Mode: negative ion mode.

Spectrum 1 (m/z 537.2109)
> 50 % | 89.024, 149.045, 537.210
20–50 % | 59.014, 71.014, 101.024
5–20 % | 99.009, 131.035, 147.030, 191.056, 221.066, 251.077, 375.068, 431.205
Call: C24H38ClO11-; most likely C24H38O11 as [M+Cl]-. No structure assigned. Collision energy 27.5.
Fragment ions: 537.210 = C24H38ClO11- precursor | 251.077 = C9H15O8- | 221.066 = C8H13O7- | 191.056 = C7H11O6- | 149.045 = C5H9O5- | 147.030 = C5H7O5- | 131.035 = C5H7O4- | 101.024 = C4H5O3- | 99.009 = C4H3O3- | 89.024 = C3H5O3- | 71.014 = C3H3O2- | 59.014 = C2H3O2-
Chance of each structure for C24H38O11 [M+Cl]-: 0.38 CC(=O)C=CC1=C(C)CC(OC2OC(COC3OCC(O)(CO)C3O)C(O)C(O)C2O)CC1(C)C | 0.07 3-Oxo-alpha-ionol 9-[apiosyl-(1->6)-glucoside], CC1=CC(=O)CC(C)(C)C1C=CC(C)OC1OC(COC2OCC(O)(CO)C2O)C(O)C(O)C1O | 0.55 not listed

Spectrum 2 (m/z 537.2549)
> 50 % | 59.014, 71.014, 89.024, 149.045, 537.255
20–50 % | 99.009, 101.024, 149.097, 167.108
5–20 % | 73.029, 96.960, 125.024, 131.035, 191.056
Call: C24H41O13-; most likely C24H42O13 as [M-H]-. No structure assigned. Collision energy 27.5.
Fragment ions: 537.255 = C24H41O13- precursor | 191.056 = C7H11O6- | 167.108 = C10H15O2- | 149.097 = C10H13O- | 149.045 = C5H9O5- | 131.035 = C5H7O4- | 125.024 = C6H5O3- | 101.024 = C4H5O3- | 99.009 = C4H3O3- | 89.024 = C3H5O3- | 73.029 = C3H5O2- | 71.014 = C3H3O2- | 59.014 = C2H3O2-

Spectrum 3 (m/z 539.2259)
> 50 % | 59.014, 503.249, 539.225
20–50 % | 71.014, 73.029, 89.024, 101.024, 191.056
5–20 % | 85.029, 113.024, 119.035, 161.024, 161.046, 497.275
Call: C24H40ClO11-; most likely C24H40O11 as [M+Cl]-. No structure assigned. Collision energy 27.5.
Fragment ions: 539.225 = C24H40ClO11- precursor | 503.249 = C24H39O11- | 191.056 = C7H11O6- | 161.046 = C6H9O5- | 161.024 = C9H5O3- | 119.035 = C4H7O4- | 113.024 = C5H5O3- | 101.024 = C4H5O3- | 89.024 = C3H5O3- | 85.029 = C4H5O2- | 73.029 = C3H5O2- | 71.014 = C3H3O2- | 59.014 = C2H3O2-

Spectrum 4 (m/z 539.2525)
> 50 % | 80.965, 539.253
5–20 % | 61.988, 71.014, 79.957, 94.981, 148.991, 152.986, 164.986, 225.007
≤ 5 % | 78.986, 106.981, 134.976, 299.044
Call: Composition C24H43O11S-; not identified further. Class: Glycerolipids. Collision energy 27.5.
Fragment ions: 539.253 = C24H43O11S- precursor | 225.007 = C6H9O7S- | 164.986 = C4H5O5S- | 152.986 = C3H5O5S- | 148.991 = C4H5O4S- | 134.976 = C3H3O4S- | 106.981 = C2H3O3S- | 94.981 = CH3O3S- | 80.965 = HO3S- | 78.986 = CH3O2S- | 71.014 = C3H3O2-

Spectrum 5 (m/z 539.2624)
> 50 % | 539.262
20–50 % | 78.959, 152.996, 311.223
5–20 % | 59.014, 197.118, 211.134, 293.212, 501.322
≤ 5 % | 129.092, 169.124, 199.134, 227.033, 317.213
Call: C24H44O11P-; most likely C24H45O11P as [M-H]-. No structure assigned. Class: Glycerophospholipids. Collision energy 27.5.
Fragment ions: 539.262 = C24H44O11P- precursor | 311.223 = C18H31O4- | 227.033 = C6H12O7P- | 211.134 = C12H19O3- | 199.134 = C11H19O3- | 197.118 = C11H17O3- | 169.124 = C10H17O2- | 152.996 = C3H6O5P- | 129.092 = C7H13O2- | 78.959 = O3P- | 59.014 = C2H3O2-

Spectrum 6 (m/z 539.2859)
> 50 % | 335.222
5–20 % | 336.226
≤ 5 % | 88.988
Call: C28H43O10-; most likely C28H44O10 as [M-H]-. No structure assigned. Class: Prenol lipids. Collision energy 27.5.
Fragment ions: 335.222 = C20H31O4-

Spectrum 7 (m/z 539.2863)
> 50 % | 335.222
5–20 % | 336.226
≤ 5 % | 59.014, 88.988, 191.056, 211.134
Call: C28H43O10-; most likely C28H44O10 as [M-H]-. No structure assigned. Class: Prenol lipids. Collision energy 27.5.
Fragment ions: 335.222 = C20H31O4-

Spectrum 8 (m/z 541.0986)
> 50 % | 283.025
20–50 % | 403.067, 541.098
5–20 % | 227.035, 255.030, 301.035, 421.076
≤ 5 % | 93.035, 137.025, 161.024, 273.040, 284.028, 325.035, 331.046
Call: C26H21O13-; most likely C26H22O13 as [M-H]-. No structure assigned. Class: Benzopyrans. Collision energy 27.5.
Fragment ions: 541.098 = C26H21O13- precursor | 403.067 = C19H15O10- | 331.046 = C16H11O8- | 325.035 = C17H9O7- | 301.035 = C15H9O7- | 227.035 = C13H7O4- | 161.024 = C9H5O3- | 137.025 = C7H5O3-
Chance of each structure for C26H22O13 [M-H]-: 0.30 muraxanthone, O=C(OC1C(c2c(O)cc3oc4cc(O)c(O)cc4c(=O)c3c2O)OC(CO)C(O)C1O)c1ccc(O)cc1 | 0.70 not listed

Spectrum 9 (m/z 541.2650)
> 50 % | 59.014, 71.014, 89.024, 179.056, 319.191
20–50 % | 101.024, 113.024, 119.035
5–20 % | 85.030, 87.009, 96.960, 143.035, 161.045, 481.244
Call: Composition C27H41O11-; not identified further. Collision energy 27.5.
Fragment ions: 481.244 = C25H37O9- | 319.191 = C19H27O4- | 179.056 = C6H11O6- | 161.045 = C6H9O5- | 143.035 = C6H7O4- | 119.035 = C4H7O4- | 113.024 = C5H5O3- | 101.024 = C4H5O3- | 89.024 = C3H5O3- | 87.009 = C3H3O3- | 85.030 = C4H5O2- | 71.014 = C3H3O2- | 59.014 = C2H3O2-

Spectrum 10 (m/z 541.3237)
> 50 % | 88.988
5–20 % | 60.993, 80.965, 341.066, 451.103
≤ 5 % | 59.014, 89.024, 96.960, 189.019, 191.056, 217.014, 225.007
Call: No confident match or formula. Collision energy 27.5.

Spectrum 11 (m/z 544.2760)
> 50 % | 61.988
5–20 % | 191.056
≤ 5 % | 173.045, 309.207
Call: Best ion formula, uncertain: C26H42NO11-. Collision energy 27.5.
Fragment ions: 191.056 = C7H11O6-

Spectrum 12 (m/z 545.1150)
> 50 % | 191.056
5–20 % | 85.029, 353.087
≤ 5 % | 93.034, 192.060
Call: C22H25O16-; most likely C22H26O16 as [M-H]-. No structure assigned. Collision energy 27.5.
Fragment ions: 191.056 = C7H11O6- | 85.029 = C4H5O2-

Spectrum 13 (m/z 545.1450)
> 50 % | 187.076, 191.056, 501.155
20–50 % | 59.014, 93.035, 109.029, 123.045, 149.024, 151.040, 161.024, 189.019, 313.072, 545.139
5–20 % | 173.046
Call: Best ion formula, uncertain: C30H25O10-. Collision energy 27.5.
Fragment ions: 501.155 = C29H25O8- | 313.072 = C17H13O6- | 191.056 = C7H11O6- | 187.076 = C12H11O2- | 173.046 = C7H9O5- | 161.024 = C9H5O3- | 151.040 = C8H7O3- | 149.024 = C8H5O3- | 123.045 = C7H7O2- | 109.029 = C6H5O2- | 93.035 = C6H5O- | 59.014 = C2H3O2-
Chance of each structure for C30H26O10 [M-H]-: 0.20 Oc1ccc(C2Oc3cc(O)ccc3C(c3c(O)cc(O)c4c3OC(c3ccc(O)c(O)c3)C(O)C4)C2O)cc1 | 0.06 Oc1ccc(C2Oc3c4c(cc(O)c3C(c3ccc(O)cc3O)C2O)OC(c2ccc(O)c(O)c2)C(O)C4)cc1 | 0.05 Oc1ccc(C2CC(c3ccc(O)c(O)c3)c3c(O)cc4c(c3O2)CC(O)C(c2ccc(O)c(O)c2)O4)cc1O | 0.03 Oc1ccc(C2Oc3cc(O)c4c(c3C(c3ccc(O)cc3O)C2O)OC(c2ccc(O)c(O)c2)C(O)C4)cc1 | 0.66 not listed

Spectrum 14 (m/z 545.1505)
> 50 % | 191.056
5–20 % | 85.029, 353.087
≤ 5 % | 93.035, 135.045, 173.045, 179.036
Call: Best ion formula, uncertain: C23H29O15-. Collision energy 27.5.
Fragment ions: 353.087 = C16H17O9- | 191.056 = C7H11O6- | 85.029 = C4H5O2-

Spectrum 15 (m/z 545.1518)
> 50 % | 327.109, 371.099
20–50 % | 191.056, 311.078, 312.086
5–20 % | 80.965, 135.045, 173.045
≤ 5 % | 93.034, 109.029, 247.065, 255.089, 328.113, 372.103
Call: No annotation. Collision energy 27.5.

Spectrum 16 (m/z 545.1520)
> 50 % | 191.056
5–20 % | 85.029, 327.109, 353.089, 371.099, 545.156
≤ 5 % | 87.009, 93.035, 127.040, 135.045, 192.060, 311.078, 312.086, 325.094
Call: Best ion formula, uncertain: C23H29O15-. Collision energy 27.5.
Fragment ions: 545.156 = C23H29O15- precursor | 371.099 = C16H19O10- | 353.089 = C16H17O9- | 327.109 = C15H19O8- | 191.056 = C7H11O6- | 93.035 = C6H5O- | 85.029 = C4H5O2-

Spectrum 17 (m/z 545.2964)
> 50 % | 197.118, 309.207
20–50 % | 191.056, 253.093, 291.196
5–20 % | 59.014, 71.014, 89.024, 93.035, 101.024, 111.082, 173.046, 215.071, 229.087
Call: Composition C27H45O11-; not identified further. Collision energy 27.5.
Fragment ions: 309.207 = C18H29O4- | 291.196 = C18H27O3- | 253.093 = C9H17O8- | 229.087 = C14H13O3- | 215.071 = C13H11O3- | 197.118 = C11H17O3- | 191.056 = C7H11O6- | 173.046 = C7H9O5- | 111.082 = C7H11O- | 101.024 = C4H5O3- | 93.035 = C6H5O- | 89.024 = C3H5O3- | 71.014 = C3H3O2- | 59.014 = C2H3O2-

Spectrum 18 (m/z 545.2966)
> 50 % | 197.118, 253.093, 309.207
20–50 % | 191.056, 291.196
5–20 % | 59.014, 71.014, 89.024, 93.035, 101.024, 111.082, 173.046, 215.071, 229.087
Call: Composition C27H45O11-; not identified further. Collision energy 27.5.
Fragment ions: 309.207 = C18H29O4- | 291.196 = C18H27O3- | 253.093 = C9H17O8- | 229.087 = C14H13O3- | 215.071 = C13H11O3- | 197.118 = C11H17O3- | 191.056 = C7H11O6- | 173.046 = C7H9O5- | 111.082 = C7H11O- | 101.024 = C4H5O3- | 93.035 = C6H5O- | 89.024 = C3H5O3- | 71.014 = C3H3O2- | 59.014 = C2H3O2-

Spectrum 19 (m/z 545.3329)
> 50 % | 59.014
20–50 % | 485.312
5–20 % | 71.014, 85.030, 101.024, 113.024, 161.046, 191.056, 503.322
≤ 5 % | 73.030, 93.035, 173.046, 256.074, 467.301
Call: Composition C28H49O10-; not identified further. Collision energy 27.5.
Fragment ions: 503.322 = C26H47O9- | 485.312 = C26H45O8- | 191.056 = C7H11O6- | 173.046 = C7H9O5- | 161.046 = C6H9O5- | 113.024 = C5H5O3- | 101.024 = C4H5O3- | 93.035 = C6H5O- | 85.030 = C4H5O2- | 73.030 = C3H5O2- | 71.014 = C3H3O2- | 59.014 = C2H3O2-

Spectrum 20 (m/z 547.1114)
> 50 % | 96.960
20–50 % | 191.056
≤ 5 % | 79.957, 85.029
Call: Unassigned. Collision energy 27.5.

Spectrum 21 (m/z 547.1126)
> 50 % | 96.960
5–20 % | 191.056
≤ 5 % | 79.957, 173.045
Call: Best formula C22H28O14S as [M-H]-; not identified further. Collision energy 27.5.
Fragment ions: 191.056 = C7H11O6- | 96.960 = HO4S-

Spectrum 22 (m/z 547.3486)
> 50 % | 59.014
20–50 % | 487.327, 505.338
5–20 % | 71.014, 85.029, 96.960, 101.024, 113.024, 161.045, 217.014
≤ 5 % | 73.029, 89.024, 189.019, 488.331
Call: Composition C28H51O10-; not identified further. Collision energy 27.5.
Fragment ions: 505.338 = C26H49O9- | 487.327 = C26H47O8- | 161.045 = C6H9O5- | 113.024 = C5H5O3- | 101.024 = C4H5O3- | 85.029 = C4H5O2- | 73.029 = C3H5O2- | 71.014 = C3H3O2- | 59.014 = C2H3O2-

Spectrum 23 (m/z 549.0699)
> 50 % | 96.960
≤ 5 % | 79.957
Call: Unknown. Collision energy 27.5.

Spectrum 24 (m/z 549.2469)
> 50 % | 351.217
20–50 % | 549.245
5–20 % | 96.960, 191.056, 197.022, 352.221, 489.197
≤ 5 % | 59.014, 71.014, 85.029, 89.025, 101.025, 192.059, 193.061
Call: No confident match or formula. Collision energy 27.5.

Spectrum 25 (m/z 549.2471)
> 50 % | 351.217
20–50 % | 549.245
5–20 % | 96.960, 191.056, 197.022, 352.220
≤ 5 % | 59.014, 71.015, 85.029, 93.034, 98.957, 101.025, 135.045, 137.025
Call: No annotation. Collision energy 27.5.

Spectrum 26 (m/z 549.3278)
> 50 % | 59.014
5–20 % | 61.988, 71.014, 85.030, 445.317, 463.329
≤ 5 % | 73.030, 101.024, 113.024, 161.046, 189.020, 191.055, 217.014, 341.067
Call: C27H49O11-; most likely C27H50O11 as [M-H]-. No structure assigned. Collision energy 27.5.
Fragment ions: 463.329 = C24H47O8- | 445.317 = C24H45O7- | 85.030 = C4H5O2- | 71.014 = C3H3O2- | 59.014 = C2H3O2-

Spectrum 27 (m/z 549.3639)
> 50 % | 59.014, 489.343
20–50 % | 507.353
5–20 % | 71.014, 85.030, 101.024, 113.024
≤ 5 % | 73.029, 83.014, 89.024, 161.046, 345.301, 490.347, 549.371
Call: Composition C28H53O10-; not identified further. Collision energy 27.5.
Fragment ions: 549.371 = C28H53O10- precursor | 507.353 = C26H51O9- | 489.343 = C26H49O8- | 345.301 = C20H41O4- | 113.024 = C5H5O3- | 101.024 = C4H5O3- | 85.030 = C4H5O2- | 73.029 = C3H5O2- | 71.014 = C3H3O2- | 59.014 = C2H3O2-

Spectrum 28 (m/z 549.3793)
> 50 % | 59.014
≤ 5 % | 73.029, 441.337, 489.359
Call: Composition C32H53O7-; not identified further. Collision energy 27.5.
Fragment ions: 59.014 = C2H3O2-

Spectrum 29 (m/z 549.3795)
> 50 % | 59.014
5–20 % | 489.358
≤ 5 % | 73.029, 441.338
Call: C32H53O7- fits the precursor and fragments; [M-H]- of C32H54O7. Structure not assigned. Collision energy 27.5.
Fragment ions: 489.358 = C30H49O5- | 59.014 = C2H3O2-

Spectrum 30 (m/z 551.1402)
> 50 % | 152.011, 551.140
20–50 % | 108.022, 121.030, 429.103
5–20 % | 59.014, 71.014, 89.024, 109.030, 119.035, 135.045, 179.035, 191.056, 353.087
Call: Composition C25H27O14-; not identified further. Collision energy 27.5.
Fragment ions: 551.140 = C25H27O14- precursor | 429.103 = C18H21O12- | 191.056 = C7H11O6- | 179.035 = C9H7O4- | 152.011 = C7H4O4-• | 135.045 = C8H7O2- | 121.030 = C7H5O2- | 119.035 = C4H7O4- | 109.030 = C6H5O2- | 108.022 = C6H4O2-• | 89.024 = C3H5O3- | 71.014 = C3H3O2- | 59.014 = C2H3O2-

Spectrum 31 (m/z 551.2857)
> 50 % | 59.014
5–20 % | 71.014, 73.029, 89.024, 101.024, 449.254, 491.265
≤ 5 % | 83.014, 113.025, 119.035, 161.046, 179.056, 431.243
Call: Composition C29H43O10-; not identified further. Collision energy 27.5.
Fragment ions: 491.265 = C27H39O8- | 449.254 = C25H37O7- | 161.046 = C6H9O5- | 101.024 = C4H5O3- | 89.024 = C3H5O3- | 73.029 = C3H5O2- | 71.014 = C3H3O2- | 59.014 = C2H3O2-

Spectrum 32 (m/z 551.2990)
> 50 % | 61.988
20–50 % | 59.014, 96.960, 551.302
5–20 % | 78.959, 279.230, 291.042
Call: Unknown. Collision energy 27.5.

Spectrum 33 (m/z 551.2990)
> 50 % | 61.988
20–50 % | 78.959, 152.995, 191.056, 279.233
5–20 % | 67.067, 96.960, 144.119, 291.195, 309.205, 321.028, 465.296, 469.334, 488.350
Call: Unassigned. Collision energy 27.5.

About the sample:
Organism listed for the study: Coffea arabica
Instrument: Q Exactive
Study: Reference metabolome of Coffea arabica, several tissues, redundant spectra removed
